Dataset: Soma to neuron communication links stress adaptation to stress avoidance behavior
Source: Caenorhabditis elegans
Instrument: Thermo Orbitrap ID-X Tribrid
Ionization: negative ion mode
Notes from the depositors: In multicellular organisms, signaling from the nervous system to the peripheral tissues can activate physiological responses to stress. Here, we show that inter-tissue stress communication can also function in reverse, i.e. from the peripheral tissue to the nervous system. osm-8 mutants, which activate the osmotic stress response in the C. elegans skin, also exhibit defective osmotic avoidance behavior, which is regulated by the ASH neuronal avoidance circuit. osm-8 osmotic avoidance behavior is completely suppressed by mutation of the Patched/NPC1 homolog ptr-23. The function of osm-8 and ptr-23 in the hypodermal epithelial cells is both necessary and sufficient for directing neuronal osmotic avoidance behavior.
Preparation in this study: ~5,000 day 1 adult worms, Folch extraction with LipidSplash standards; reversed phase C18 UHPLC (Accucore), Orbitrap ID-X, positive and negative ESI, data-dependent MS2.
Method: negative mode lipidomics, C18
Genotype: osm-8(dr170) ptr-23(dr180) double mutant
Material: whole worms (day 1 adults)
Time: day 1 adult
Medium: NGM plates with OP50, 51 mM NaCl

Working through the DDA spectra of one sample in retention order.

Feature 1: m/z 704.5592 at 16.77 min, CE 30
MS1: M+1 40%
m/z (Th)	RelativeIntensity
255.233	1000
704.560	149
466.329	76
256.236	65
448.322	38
The ion is C39H79NO7P-.
Peak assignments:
m/z 704.560 C39H79NO7P- (precursor)
m/z 466.329 C23H49NO6P-
m/z 255.233 C16H31O2-

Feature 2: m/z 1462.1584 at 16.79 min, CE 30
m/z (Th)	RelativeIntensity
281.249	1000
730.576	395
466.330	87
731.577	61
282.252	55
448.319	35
The ion is C82H163N2O14P2-. Another ion of the same compound would help confirm this.
Peak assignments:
m/z 466.330 C23H49NO6P-
m/z 281.249 C18H33O2-

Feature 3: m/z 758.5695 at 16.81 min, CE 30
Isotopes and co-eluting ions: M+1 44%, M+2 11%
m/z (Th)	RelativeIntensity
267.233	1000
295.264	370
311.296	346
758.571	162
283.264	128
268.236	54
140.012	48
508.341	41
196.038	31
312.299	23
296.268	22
phosphatidylethanolamine; PE 37:1; C42H82NO8P; [M-H]-.
Peak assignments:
m/z 758.571 C42H81NO8P- (precursor)
m/z 508.341 C25H51NO7P-
m/z 311.296 C20H39O2-
m/z 295.264 C19H35O2-
m/z 283.264 C18H35O2-
m/z 267.233 C17H31O2-
m/z 140.012 C2H7NO4P-

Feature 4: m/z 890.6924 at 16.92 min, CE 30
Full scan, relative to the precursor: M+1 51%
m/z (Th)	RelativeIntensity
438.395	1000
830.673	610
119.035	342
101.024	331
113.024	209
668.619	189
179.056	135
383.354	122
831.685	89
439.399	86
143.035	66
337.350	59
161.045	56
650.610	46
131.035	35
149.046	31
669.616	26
C49H96NO12-; most likely C47H93NO10 as [M+CH3COO]-. No structure assigned.
Peak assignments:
m/z 830.673 C47H92NO10- (loss of C2H4O2)
m/z 668.619 C41H82NO5-
m/z 650.610 C41H80NO4-
m/z 438.395 C27H52NO3-
m/z 383.354 C24H47O3-
m/z 179.056 C6H11O6-
m/z 161.045 C6H9O5-
m/z 143.035 C6H7O4-
m/z 119.035 C4H7O4-
m/z 113.024 C5H5O3-
m/z 101.024 C4H5O3-

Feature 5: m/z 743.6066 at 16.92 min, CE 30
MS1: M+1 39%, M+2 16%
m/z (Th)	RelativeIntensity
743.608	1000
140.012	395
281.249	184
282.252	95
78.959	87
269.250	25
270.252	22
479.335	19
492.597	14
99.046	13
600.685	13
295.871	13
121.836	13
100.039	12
C42H84N2O6P-; most likely C42H85N2O6P as [M-H]-. No structure assigned.
Peak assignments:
m/z 743.608 C42H84N2O6P- (precursor)
m/z 281.249 C18H33O2-
m/z 140.012 C2H7NO4P-
m/z 78.959 O3P-

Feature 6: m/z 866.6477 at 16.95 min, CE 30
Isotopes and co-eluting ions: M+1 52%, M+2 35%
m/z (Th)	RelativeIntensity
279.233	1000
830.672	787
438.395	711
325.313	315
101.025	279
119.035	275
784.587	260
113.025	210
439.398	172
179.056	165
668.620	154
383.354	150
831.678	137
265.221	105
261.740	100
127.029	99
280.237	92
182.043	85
[M+Cl]- of HexCer 41:0;O4, C47H93NO10.
Peak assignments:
m/z 830.672 C47H92NO10- (loss of HCl)
m/z 784.587 C45H83ClNO7- (loss of C2H10O3)
m/z 668.620 C41H82NO5-
m/z 438.395 C27H52NO3-
m/z 279.233 C18H31O2-
m/z 179.056 C6H11O6-
m/z 119.035 C4H7O4-
m/z 113.025 C5H5O3-
m/z 101.025 C4H5O3-

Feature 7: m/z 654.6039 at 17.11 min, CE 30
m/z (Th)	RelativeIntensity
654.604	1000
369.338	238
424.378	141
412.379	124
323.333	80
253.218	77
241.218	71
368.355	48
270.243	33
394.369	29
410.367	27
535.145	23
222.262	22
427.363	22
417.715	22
C40H80NO5-; most likely C40H81NO5 as [M-H]-. No structure assigned.
Peak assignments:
m/z 654.604 C40H80NO5- (precursor)
m/z 424.378 C26H50NO3-
m/z 412.379 C25H50NO3-
m/z 394.369 C25H48NO2-
m/z 369.338 C23H45O3-
m/z 270.243 C16H32NO2-
m/z 253.218 C16H29O2-

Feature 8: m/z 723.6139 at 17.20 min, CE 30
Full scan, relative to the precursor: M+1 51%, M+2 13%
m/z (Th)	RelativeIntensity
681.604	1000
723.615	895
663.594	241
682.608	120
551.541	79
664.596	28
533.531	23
The ion is C44H83O7-.
Peak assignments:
m/z 723.615 C44H83O7- (precursor)
m/z 681.604 C42H81O6- (loss of C2H2O)
m/z 663.594 C42H79O5- (loss of C2H4O2)
m/z 551.541 C36H71O3-

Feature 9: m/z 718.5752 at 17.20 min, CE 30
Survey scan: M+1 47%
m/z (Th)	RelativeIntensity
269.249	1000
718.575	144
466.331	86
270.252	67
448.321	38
The ion is C40H81NO7P-.
Peak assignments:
m/z 718.575 C40H81NO7P- (precursor)
m/z 466.331 C23H49NO6P-
m/z 269.249 C17H33O2-

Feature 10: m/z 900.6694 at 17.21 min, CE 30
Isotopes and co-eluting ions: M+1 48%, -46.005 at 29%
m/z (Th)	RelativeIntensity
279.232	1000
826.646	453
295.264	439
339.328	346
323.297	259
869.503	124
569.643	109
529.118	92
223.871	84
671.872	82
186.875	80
The ion is C50H95NO10P-.
Peak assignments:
m/z 826.646 C48H91O8P-•
m/z 339.328 C22H43O2-
m/z 295.264 C19H35O2-
m/z 279.232 C18H31O2-

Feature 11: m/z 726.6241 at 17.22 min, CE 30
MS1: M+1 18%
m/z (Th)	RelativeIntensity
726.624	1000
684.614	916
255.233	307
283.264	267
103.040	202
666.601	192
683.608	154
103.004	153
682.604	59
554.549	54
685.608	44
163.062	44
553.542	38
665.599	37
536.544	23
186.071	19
Best ion formula, uncertain: C43H84NO7-. Another ion of the same compound would help confirm this.
Peak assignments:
m/z 726.624 C43H84NO7- (precursor)
m/z 684.614 C41H82NO6- (loss of C2H2O)
m/z 283.264 C18H35O2-
m/z 255.233 C16H31O2-
m/z 163.062 C6H11O5-
m/z 103.040 C4H7O3-
m/z 103.004 C3H3O4-

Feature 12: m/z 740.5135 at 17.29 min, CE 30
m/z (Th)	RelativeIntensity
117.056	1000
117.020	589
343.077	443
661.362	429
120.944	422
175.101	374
Unknown.
